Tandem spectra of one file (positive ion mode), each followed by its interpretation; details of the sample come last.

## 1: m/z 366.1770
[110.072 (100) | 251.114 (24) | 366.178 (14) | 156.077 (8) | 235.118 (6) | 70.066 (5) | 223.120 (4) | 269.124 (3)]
Level 4: C16H23N5O5 | [M+H]+. Eluted at 207 s.

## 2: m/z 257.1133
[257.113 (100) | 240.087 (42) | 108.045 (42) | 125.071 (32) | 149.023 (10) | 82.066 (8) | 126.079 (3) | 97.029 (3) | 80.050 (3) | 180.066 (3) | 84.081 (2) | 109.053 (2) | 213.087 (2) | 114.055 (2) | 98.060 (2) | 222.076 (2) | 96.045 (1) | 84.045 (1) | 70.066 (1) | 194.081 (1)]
Likely formula C11H16N2O5 ([M+H]+, ion C11H17N2O5+). Eluted at 210 s.
Chance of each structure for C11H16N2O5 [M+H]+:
  1-(beta-Ribofuranosyl)-1,4-dihydronicotinamide, NC(=O)C1=CN(C2OC(CO)C(O)C2O)C=CC1: 0.46
  NC(=O)C1=CN(C2(O)COC(CO)C2O)C=CC1: 0.03
  other: 0.51

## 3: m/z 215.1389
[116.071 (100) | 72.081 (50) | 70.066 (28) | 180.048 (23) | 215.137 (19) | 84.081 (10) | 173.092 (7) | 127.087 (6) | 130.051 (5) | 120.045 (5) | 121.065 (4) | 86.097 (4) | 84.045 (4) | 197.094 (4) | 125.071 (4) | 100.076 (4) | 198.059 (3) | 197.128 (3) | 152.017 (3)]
Formula C10H18N2O3, ion [M+H]+. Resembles Valylproline (CC(C)C(N)C(=O)N1CCCC1C(=O)O) but not peak for peak; possibly an isomer. Eluted at 212 s.

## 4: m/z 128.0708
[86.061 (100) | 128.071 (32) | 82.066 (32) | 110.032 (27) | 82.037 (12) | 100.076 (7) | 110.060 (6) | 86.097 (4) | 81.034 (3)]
Peaks explained: 110.060 C6H8NO+, 100.076 C5H10NO+, 86.061 C4H8NO+, 82.066 C5H8N+. The ion is C6H10NO2+. Eluted at 213 s.

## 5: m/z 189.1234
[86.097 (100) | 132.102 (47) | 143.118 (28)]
Likely formula C8H16N2O3 ([M+H]+, ion C8H17N2O3+). Eluted at 215 s.
Chance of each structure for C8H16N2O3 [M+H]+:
  Gly-Ile, CCC(C)C(NC(=O)CN)C(=O)O: 0.16
  Gly-Leu, CC(C)CC(NC(=O)CN)C(=O)O: 0.12
  other: 0.72

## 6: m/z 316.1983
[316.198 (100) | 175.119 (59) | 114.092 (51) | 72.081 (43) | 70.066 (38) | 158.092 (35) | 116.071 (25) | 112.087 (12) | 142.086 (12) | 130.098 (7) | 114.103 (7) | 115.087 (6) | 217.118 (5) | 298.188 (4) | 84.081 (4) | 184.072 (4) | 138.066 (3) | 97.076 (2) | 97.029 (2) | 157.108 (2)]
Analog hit: isoleucylarginine | CCC(C)C(N)C(=O)NC(CCCN=C(N)N)C(=O)O | [M+H]+ | delta +27.9949 | +CO. Ion C13H26N5O4+, neutral C13H25N5O4. The scaffold is a hypothesis. Eluted at 215 s.

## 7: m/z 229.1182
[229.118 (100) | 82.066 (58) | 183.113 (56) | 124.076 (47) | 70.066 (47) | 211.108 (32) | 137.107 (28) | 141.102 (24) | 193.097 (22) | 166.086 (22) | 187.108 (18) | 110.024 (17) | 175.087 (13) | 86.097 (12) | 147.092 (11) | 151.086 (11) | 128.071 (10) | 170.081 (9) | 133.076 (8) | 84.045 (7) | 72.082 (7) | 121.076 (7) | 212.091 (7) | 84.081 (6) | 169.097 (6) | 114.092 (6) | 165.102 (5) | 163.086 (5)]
The ion is C10H17N2O4+. Eluted at 216 s.

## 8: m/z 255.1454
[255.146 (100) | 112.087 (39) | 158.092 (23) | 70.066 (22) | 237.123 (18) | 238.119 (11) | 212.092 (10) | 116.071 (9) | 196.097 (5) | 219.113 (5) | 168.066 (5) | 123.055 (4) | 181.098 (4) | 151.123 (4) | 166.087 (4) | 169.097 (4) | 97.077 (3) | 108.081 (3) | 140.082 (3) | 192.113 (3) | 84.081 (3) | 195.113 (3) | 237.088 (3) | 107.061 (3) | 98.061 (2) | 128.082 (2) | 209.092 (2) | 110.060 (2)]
Assigned ions: 158.092 C6H12N3O2+, 112.087 C5H10N3+, 70.066 C4H8N+. Likely formula C11H18N4O3 ([M+H]+, ion C11H19N4O3+). Eluted at 216 s.

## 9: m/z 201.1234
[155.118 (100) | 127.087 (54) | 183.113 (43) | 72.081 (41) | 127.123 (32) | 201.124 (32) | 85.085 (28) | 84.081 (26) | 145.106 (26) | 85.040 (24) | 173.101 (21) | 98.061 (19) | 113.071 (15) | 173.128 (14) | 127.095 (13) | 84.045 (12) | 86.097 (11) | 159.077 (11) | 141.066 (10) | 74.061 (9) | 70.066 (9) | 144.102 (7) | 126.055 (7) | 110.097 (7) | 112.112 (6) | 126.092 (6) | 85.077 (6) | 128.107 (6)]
Fragments: 183.113 C9H15N2O2+, 155.118 C8H15N2O+, 127.123 C7H15N2+, 127.087 C6H11N2O+, 84.081 C5H10N+, 72.081 C4H10N+. The ion is C9H17N2O3+. Possibly formed in the source. Eluted at 217 s.

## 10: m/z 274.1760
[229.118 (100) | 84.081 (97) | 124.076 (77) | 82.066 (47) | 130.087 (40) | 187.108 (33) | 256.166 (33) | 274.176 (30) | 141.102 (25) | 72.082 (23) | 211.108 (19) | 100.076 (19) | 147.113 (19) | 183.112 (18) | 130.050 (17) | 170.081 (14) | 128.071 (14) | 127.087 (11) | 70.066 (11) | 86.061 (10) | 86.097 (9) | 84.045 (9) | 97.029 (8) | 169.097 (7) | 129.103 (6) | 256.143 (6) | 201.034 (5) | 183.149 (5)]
Likely formula C12H23N3O4 ([M+H]+, ion C12H24N3O4+). Eluted at 218 s.

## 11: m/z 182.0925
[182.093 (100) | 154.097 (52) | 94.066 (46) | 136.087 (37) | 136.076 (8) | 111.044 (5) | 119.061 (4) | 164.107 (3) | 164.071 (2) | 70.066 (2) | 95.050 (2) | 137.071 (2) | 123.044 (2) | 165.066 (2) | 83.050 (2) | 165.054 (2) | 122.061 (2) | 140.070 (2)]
Likely formula C8H11N3O2 ([M+H]+, ion C8H12N3O2+). Eluted at 218 s.
Chance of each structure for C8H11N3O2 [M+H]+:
  2-amino-6-propan-2-ylpyrimidine-4-carboxylic acid, CC(C)c1cc(C(=O)O)nc(N)n1: 0.31
  CCCc1cc(C(=O)O)nc(N)n1 (in silico): 0.05
  other: 0.64

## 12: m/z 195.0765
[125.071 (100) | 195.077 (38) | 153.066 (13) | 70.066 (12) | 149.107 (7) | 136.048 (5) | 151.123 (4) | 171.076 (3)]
The ion is C9H11N2O3+. Eluted at 220 s.

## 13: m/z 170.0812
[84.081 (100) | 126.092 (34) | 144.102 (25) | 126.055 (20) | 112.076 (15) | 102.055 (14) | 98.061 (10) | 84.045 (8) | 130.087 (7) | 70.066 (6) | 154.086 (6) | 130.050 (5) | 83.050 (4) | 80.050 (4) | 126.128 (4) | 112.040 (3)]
The ion is C8H12NO3+. Eluted at 220 s.

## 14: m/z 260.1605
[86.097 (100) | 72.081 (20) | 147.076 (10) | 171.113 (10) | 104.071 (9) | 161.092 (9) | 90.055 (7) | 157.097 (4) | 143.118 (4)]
Fragment formulas: 171.113 C8H15N2O2+, 161.092 C6H13N2O3+, 147.076 C5H11N2O3+, 143.118 C7H15N2O+, 86.097 C5H12N+, 72.081 C4H10N+. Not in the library, but it fragments like Leu-Glu (CC(C)CC(N)C(=O)NC(CCC(=O)O)C(=O)O) offset by -0.9840 = +HN -O. Likely C11H21N3O4, observed as [M+H]+. The formula is firmer than the structure. Eluted at 221 s.

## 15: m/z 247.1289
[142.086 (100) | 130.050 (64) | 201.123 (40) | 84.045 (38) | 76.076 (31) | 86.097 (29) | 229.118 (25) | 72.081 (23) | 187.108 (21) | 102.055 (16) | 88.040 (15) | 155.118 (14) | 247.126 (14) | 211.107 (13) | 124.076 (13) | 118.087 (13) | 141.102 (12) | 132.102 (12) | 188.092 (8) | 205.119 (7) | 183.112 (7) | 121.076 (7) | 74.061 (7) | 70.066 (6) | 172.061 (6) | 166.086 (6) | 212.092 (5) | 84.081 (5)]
Likely formula C10H18N2O5 ([M+H]+, ion C10H19N2O5+). Eluted at 222 s.

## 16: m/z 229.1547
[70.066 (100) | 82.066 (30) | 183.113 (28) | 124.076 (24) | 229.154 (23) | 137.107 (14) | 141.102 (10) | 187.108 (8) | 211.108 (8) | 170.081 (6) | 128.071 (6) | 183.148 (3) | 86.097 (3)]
Likely formula C11H20N2O3 ([M+H]+, ion C11H21N2O3+). Eluted at 222 s.

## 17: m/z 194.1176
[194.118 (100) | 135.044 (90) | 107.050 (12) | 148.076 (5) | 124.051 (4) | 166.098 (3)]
The ion is C11H16NO2+. Eluted at 224 s.

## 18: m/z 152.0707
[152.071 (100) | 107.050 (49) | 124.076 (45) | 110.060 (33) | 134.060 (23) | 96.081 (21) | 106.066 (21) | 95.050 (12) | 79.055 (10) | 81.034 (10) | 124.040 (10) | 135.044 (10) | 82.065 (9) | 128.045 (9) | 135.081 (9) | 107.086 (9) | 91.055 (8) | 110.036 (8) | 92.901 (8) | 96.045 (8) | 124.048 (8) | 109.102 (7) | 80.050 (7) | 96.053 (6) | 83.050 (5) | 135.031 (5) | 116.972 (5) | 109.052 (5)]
The ion is C8H10NO2+. Eluted at 224 s.

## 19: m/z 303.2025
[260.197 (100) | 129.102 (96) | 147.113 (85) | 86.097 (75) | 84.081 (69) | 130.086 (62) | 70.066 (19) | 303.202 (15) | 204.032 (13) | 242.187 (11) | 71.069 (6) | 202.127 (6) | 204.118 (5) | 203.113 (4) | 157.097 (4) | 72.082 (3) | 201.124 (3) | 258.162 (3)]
Likely formula C13H26N4O4 ([M+H]+, ion C13H27N4O4+). Eluted at 227 s.
Chance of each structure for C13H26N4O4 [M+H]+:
  CCC(C)C(NC(N)=O)C(=O)NC(CCCCN)C(=O)O (in silico): 0.17
  other: 0.83

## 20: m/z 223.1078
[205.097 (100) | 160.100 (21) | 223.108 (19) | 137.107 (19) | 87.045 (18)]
The ion is C11H15N2O3+. Eluted at 228 s.

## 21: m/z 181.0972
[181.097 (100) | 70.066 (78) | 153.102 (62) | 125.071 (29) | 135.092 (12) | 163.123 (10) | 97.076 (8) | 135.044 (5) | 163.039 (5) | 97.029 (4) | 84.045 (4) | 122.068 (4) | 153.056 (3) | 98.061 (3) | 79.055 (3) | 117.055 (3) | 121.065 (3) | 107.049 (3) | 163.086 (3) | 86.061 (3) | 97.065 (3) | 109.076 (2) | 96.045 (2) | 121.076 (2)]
The ion is C9H13N2O2+. Eluted at 230 s.

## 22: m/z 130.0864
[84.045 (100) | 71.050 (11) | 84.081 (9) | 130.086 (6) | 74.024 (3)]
Main product ions: 84.081 C5H10N+, 84.045 C4H6NO+, 71.050 C4H7O+. The ion is C6H12NO2+. Eluted at 231 s.

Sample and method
Organism or sample type: Streptomyces cattleya
Mass spectrometer: Q Exactive
Extract: PBS
Genotype: wild type
Medium: R5A
Data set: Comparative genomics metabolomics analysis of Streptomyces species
